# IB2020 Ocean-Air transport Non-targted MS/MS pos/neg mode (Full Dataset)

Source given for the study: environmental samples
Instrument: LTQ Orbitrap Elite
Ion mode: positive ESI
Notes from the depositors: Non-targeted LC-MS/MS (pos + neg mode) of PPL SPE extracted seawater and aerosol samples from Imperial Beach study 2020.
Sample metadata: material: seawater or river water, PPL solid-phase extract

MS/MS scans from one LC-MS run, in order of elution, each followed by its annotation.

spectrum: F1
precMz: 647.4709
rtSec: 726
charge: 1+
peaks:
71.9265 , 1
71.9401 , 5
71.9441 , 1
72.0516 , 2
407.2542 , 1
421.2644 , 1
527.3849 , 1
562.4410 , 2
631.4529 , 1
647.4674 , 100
No confident match or formula.

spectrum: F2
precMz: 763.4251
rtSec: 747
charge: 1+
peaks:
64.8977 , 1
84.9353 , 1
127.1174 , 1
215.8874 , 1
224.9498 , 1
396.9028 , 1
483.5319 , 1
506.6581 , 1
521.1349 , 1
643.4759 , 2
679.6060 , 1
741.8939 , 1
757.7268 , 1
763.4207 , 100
Unassigned.

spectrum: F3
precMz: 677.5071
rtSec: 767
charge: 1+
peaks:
128.0312 , 9 "C3H7NNaO3+"
348.2490 , 4 "C19H35NNaO3+"
417.2715 , 3 "C22H38N2NaO4+"
435.2812 , 39 "C22H40N2NaO5+"
436.2845 , 9
544.4696 , 2 "C35H62NO3+"
572.4633 , 4
573.4636 , 1
590.4731 , 23 "C34H65NNaO5+ (C3H5NO2 lost)"
591.4761 , 9
615.5013 , 2
659.4944 , 7 "C37H68N2NaO6+ (H2O lost)"
660.4958 , 3
677.5010 , 100 "precursor"
C37H70N2NaO7+; most likely C37H70N2O7 as [M+Na]+. No structure assigned.
Structure candidates for C37H70N2O7 [M+Na]+, most likely first: 48% CC(C)CCCCCCCCCCCC(=O)OC(CCCCCCCCCCCC(C)C)CC(=O)NCC(=O)NC(CO)C(=O)O; 7% NAGlySer 15:0/17:0, CCCCCCCCCCCCCCC(=O)OC(CCCCCCCC)CCCCCCCC(=O)NCC(=O)NC(CO)C(=O)O; 5% CCCC(C)CCCCCCCCCC(CC(=O)NCC(=O)NC(CO)C(=O)O)OC(=O)CCCCCCCCCCCC(C)C; 40% something else
